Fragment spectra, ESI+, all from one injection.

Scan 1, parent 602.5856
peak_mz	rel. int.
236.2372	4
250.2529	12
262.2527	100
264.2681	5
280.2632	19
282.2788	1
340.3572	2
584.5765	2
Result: The ion is C40H76NO2+. Class: Fatty Acyls. Elutes at 23.5 min.

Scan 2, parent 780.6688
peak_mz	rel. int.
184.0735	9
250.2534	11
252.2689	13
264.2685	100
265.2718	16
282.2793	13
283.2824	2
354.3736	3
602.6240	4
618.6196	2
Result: C47H90NO7+; most likely C47H91NO8 as [M+H-H2O]+. No structure assigned. Elutes at 23.8 min.

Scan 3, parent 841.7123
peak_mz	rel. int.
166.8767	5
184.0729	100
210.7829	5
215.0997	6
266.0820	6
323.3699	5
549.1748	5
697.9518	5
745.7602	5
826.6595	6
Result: Level 3: SM 44:2;O2 | C49H97N2O6P | [M+H]+. Only the total of carbons and double bonds is known. Elutes at 23.9 min.

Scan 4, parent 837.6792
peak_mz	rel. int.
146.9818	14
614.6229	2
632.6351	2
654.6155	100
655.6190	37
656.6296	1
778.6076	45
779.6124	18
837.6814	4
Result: C47H95N2NaO6P+; most likely C47H95N2O6P as [M+Na]+. No structure assigned. Class: Sphingolipids. Elutes at 23.9 min.

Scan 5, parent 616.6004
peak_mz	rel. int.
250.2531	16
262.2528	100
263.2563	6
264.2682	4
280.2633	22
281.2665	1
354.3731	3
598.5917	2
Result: The ion is C41H78NO2+. Class: Fatty Acyls. Elutes at 24.0 min.

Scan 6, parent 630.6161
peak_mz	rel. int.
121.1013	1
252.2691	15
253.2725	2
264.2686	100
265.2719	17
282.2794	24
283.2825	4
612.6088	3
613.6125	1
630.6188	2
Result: The ion is C42H80NO2+. Class: Sphingolipids. Elutes at 24.2 min.

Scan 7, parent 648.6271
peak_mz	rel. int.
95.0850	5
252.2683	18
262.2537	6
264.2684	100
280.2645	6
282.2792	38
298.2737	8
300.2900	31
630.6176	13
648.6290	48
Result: Level 3: Cer 18:1;O2/24:1 | C42H81NO3 | [M+H]+. Elutes at 24.3 min.

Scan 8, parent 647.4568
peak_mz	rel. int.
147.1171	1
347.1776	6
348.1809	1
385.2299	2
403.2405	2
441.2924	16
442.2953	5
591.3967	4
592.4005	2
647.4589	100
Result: No confident match or formula. Elutes at 24.4 min.

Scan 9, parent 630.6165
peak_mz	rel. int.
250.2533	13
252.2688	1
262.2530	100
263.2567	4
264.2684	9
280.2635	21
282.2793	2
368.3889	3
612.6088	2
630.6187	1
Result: The ion is C42H80NO2+. Class: Fatty Acyls. Elutes at 24.5 min.

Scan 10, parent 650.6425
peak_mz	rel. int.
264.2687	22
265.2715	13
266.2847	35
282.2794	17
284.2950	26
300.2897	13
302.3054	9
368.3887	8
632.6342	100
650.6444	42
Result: The ion is C42H84NO3+. Class: Sphingolipids. Elutes at 24.7 min.

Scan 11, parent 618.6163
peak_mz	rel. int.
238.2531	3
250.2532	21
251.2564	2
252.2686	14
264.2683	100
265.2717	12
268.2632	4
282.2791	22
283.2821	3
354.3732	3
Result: ceramide; Cer 18:1;O2/23:0; C41H81NO3; [M+H-H2O]+. Double-bond positions are not determined. Elutes at 24.7 min.

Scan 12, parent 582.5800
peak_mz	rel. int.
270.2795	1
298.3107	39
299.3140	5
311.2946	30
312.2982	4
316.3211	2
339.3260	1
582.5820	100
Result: The ion is C37H76NO3+. Elutes at 24.8 min.

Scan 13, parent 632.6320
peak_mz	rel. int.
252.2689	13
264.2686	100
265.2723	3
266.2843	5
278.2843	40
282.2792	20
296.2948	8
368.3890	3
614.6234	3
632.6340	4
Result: Lipid: Cer 42:1;O2 (C42H83NO3, [M+H-H2O]+). Only the total of carbons and double bonds is known. Elutes at 25.0 min.

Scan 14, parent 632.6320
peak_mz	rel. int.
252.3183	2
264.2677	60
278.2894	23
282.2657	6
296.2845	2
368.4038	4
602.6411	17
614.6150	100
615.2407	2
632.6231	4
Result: Head-group and chain ions give ceramide: Cer 18:1;O2/24:0, C42H83NO3, [M+H-H2O]+. Double-bond positions are not determined. Elutes at 25.0 min.

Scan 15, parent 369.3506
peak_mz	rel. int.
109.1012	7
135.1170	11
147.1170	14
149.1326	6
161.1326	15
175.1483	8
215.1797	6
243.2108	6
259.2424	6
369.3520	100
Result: The ion is C27H45+. Class: Steroids and steroid derivatives. Elutes at 25.1 min.

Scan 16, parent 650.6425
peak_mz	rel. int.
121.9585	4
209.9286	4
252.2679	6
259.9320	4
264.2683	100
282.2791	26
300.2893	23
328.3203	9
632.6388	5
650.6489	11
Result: ceramide; Cer 18:1;O2/24:0; C42H83NO3; [M+H]+. Double-bond positions are not determined. Elutes at 25.1 min.

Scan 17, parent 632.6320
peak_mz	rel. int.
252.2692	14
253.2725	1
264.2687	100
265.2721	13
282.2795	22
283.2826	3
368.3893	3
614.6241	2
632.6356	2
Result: The ion is C42H82NO2+. Class: Sphingolipids. Elutes at 25.2 min.

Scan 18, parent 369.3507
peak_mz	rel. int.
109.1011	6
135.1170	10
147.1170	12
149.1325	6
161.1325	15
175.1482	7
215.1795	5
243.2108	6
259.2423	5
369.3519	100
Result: The ion is C27H45+. Class: Steroids and steroid derivatives. Elutes at 25.2 min.

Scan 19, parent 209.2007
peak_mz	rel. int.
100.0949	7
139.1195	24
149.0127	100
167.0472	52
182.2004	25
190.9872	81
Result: Not annotated. Elutes at 25.2 min.

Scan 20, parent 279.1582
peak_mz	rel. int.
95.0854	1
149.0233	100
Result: C16H23O4+; most likely C16H22O4 as [M+H]+. No structure assigned. Class: Benzene and substituted derivatives. Elutes at 25.4 min.
Chance of each structure for C16H22O4 [M+H]+: Diisobutyl phthalate, CC(C)COC(=O)c1ccccc1C(=O)OCC(C)C: 0.27; Dibutyl phthalate, CCCCOC(=O)c1ccccc1C(=O)OCCCC: 0.06; Octyl hydrogen phthalate, CCCCCCCCOC(=O)c1ccccc1C(=O)O: 0.05; something else: 0.62

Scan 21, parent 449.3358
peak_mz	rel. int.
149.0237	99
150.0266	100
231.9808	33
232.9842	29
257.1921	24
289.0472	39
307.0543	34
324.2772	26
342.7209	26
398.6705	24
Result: Not annotated. Elutes at 25.4 min.

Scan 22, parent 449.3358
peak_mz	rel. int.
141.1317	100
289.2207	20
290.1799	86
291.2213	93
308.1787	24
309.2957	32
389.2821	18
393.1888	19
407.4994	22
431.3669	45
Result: No confident match or formula. Elutes at 25.4 min.

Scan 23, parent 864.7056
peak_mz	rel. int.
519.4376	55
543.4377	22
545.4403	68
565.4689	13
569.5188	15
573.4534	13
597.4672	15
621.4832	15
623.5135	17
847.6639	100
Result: Lipid: TG 52:8 (C55H90O6, [M+NH4]+). Only the total of carbons and double bonds is known. Elutes at 25.6 min.

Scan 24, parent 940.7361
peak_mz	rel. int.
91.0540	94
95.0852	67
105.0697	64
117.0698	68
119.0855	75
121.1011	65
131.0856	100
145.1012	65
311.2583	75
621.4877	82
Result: triacylglycerol; TG 58:12; C61H94O6; [M+NH4]+. Elutes at 25.7 min.

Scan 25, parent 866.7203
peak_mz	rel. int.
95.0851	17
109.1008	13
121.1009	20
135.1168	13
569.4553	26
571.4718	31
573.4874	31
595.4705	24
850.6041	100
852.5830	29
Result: triacylglycerol; TG 52:7; C55H92O6; [M+NH4]+. Elutes at 25.8 min.

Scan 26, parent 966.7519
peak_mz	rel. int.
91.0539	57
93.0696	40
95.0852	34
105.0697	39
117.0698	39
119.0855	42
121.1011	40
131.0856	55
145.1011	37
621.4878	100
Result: [M+NH4]+ of TG 60:13, C63H96O6 (rule-based lipid annotation). Only the total of carbons and double bonds is known. Elutes at 25.9 min.

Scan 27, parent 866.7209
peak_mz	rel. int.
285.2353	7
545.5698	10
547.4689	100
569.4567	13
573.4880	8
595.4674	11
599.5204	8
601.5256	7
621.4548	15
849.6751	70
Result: Level 3: TG 52:7 | C55H92O6 | [M+NH4]+. Sum composition; the individual chains are not resolved. Elutes at 26.0 min.

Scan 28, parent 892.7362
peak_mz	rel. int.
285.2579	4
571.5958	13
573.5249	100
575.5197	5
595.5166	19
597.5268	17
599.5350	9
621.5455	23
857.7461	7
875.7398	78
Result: Ion formula probably C57H98NO6+. Elutes at 26.0 min.

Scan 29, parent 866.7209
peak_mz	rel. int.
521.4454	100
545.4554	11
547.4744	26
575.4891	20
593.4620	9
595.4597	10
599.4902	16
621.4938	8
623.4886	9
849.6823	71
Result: The ion is C55H96NO6+. Class: Glycerolipids. Elutes at 26.1 min.

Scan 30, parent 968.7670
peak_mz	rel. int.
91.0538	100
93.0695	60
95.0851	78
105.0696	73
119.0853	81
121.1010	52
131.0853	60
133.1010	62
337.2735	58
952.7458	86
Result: Lipid: TG 60:12 (C63H98O6, [M+NH4]+). Elutes at 26.2 min.

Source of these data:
Source: Homo sapiens
Material: plasma
Extract: modified Folch chloroform/methanol
Method: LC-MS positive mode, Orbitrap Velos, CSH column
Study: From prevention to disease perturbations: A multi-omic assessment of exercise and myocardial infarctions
